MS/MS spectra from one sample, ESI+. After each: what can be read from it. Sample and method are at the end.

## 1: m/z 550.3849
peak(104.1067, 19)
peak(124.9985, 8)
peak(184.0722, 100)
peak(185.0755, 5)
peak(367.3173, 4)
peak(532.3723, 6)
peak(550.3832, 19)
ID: Lipid: LPC 20:1 (C28H56NO7P, [M+H]+). The chain is known only by its carbons and double bonds. It comes off at 7.0 min.
Fragment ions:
- 550.3832 = precursor
- 532.3723 = C28H55NO6P+ loss of H2O
- 124.9985 = C2H6O4P+
- 104.1067 = C5H14NO+

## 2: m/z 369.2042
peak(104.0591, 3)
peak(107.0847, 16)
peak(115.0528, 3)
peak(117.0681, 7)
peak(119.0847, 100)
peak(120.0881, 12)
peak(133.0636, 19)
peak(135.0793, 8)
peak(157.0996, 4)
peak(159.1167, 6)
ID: Ion formula C23H29O4+; adduct and structure open. (p = 0.99). It comes off at 7.3 min.
Structure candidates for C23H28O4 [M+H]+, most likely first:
- Cc1ccc(C2OCC3(CO2)COC(c2ccc(C)cc2C)OC3)c(C)c1, p=0.06
- Cc1cc(C)cc(C2OCC3(CO2)COC(c2cc(C)cc(C)c2)OC3)c1, p=0.05
- Cc1ccc(C2OCC3(CO2)COC(c2ccc(C)c(C)c2)OC3)cc1C (in silico), p=0.05
- Cc1ccc(C)c(C2OCC3(CO2)COC(c2cc(C)ccc2C)OC3)c1, p=0.04
- Cc1cccc(C)c1C1OCC2(CO1)COC(c1c(C)cccc1C)OC2, p=0.03
- something else, p=0.77
Fragment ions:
- 159.1167 = C12H15+
- 135.0793 = C9H11O+
- 133.0636 = C9H9O+
- 119.0847 = C9H11+
- 107.0847 = C8H11+

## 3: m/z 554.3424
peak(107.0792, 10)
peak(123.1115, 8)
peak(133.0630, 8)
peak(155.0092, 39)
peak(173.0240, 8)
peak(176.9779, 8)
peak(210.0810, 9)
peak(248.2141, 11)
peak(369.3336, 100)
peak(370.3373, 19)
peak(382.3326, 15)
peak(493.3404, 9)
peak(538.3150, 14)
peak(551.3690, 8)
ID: Ion formula C26H53NO9P+; adduct and structure open. (p = 0.95). It comes off at 7.5 min.
Fragment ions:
- 369.3336 = C23H45O3+
- 176.9779 = CH6O8P+
- 155.0092 = C3H8O5P+

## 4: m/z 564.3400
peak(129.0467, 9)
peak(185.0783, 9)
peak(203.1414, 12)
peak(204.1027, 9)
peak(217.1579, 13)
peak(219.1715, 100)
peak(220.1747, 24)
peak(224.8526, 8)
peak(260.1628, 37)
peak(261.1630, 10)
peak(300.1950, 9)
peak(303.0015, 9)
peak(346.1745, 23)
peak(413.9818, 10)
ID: Unassigned. It comes off at 8.3 min.

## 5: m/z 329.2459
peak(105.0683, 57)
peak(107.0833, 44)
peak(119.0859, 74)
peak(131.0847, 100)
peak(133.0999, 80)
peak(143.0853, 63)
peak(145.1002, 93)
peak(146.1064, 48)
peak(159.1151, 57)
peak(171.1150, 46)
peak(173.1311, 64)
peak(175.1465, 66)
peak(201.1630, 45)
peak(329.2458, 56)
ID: Ion formula C22H33O2+; adduct and structure open. Likely class: Fatty Acyls. (p = 1.00). It comes off at 8.5 min.
Fragment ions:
- 329.2458 = precursor
- 201.1630 = C15H21+
- 175.1465 = C13H19+
- 173.1311 = C13H17+
- 171.1150 = C13H15+
- 159.1151 = C12H15+
- 145.1002 = C11H13+
- 143.0853 = C11H11+
- 133.0999 = C10H13+
- 131.0847 = C10H11+

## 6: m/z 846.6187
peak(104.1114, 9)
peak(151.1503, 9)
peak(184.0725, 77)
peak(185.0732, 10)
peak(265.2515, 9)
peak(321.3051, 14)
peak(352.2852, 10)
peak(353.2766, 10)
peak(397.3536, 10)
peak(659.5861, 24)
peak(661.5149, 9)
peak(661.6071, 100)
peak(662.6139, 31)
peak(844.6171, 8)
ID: PS 40:1, C46H88NO10P, [M+H]+; phosphatidylserine by its class-specific fragments. Only the total of carbons and double bonds is known. It comes off at 10.3 min.
Fragment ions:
- 662.6139 = C39H85NO4P+
- 661.6071 = C43H81O4+
- 661.5149 = C37H74O7P+
- 265.2515 = C18H33O+

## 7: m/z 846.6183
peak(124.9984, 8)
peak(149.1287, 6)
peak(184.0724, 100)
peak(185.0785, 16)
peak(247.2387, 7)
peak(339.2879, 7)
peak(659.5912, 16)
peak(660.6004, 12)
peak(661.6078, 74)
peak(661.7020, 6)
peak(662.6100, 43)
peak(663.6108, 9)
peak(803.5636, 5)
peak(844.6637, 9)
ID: Level 3: PS 40:1 | C46H88NO10P | [M+H]+. Sum composition; the individual chains are not resolved. It comes off at 10.8 min.
Fragment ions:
- 661.6078 = C43H81O4+
- 660.6004 = C39H83NO4P+
- 659.5912 = C43H79O4+
- 339.2879 = C21H39O3+

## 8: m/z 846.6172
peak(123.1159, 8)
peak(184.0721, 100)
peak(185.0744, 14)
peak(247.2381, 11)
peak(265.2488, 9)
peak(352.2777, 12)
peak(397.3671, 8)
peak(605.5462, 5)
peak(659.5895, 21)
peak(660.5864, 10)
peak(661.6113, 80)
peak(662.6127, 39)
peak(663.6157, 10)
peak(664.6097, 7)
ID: phosphatidylserine; PS 40:1; C46H88NO10P; [M+H]+. It comes off at 10.9 min.
Fragment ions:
- 661.6113 = C43H81O4+
- 605.5462 = C39H73O4+
- 397.3671 = C25H49O3+
- 123.1159 = C9H15+

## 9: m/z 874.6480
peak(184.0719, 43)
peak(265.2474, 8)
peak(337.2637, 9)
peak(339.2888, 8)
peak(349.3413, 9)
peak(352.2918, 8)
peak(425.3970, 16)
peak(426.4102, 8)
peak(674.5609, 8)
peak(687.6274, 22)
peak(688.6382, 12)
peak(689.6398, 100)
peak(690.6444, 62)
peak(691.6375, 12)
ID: phosphatidylserine; PS 42:1; C48H92NO10P; [M+H]+. It comes off at 10.9 min.
Fragment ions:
- 689.6398 = C45H85O4+
- 688.6382 = C41H86NO6+
- 687.6274 = C45H83O4+
- 425.3970 = C27H53O3+
- 339.2888 = C21H39O3+

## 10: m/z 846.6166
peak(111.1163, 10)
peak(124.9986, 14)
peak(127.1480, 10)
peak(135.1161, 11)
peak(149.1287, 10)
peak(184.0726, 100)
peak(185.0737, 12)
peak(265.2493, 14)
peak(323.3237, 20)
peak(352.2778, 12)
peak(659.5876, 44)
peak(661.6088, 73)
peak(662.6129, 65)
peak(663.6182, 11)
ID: Lipid: PS 40:1 (C46H88NO10P, [M+H]+). It comes off at 11.0 min.
Fragment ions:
- 661.6088 = C43H81O4+
- 135.1161 = C10H15+
- 127.1480 = C9H19+
- 111.1163 = C8H15+

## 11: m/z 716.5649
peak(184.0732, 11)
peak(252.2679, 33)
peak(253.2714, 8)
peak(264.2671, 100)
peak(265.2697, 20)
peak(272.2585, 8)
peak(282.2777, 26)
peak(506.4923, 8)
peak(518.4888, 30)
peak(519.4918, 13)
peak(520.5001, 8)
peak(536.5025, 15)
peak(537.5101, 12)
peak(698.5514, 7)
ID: C40H78NO9+; most likely C40H77NO9 as [M+H]+. No structure assigned. (p = 0.97). It comes off at 11.1 min.
Fragment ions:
- 698.5514 = C40H76NO8+ loss of H2O
- 536.5025 = C34H66NO3+
- 518.4888 = C34H64NO2+
- 506.4923 = C33H64NO2+
- 282.2777 = C18H36NO+
- 272.2585 = C16H34NO2+
- 264.2671 = C18H34N+
- 252.2679 = C17H34N+

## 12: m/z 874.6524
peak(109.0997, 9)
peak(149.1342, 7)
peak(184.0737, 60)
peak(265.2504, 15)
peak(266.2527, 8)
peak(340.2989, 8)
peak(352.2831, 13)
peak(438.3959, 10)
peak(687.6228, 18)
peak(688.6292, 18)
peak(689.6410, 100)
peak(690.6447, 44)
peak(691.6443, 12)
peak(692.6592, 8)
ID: phosphatidylserine; PS 42:1; C48H92NO10P; [M+H]+. Only the total of carbons and double bonds is known. It comes off at 11.2 min.
Fragment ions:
- 689.6410 = C45H85O4+
- 688.6292 = C41H87NO4P+
- 687.6228 = C45H83O4+
- 352.2831 = C21H38NO3+
- 340.2989 = C24H38N+
- 265.2504 = C18H33O+
- 109.0997 = C8H13+

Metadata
Species: Homo sapiens
Acquired on: maXis
Material: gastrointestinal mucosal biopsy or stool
Method: organic extract, maXis
Dataset: Human dataset
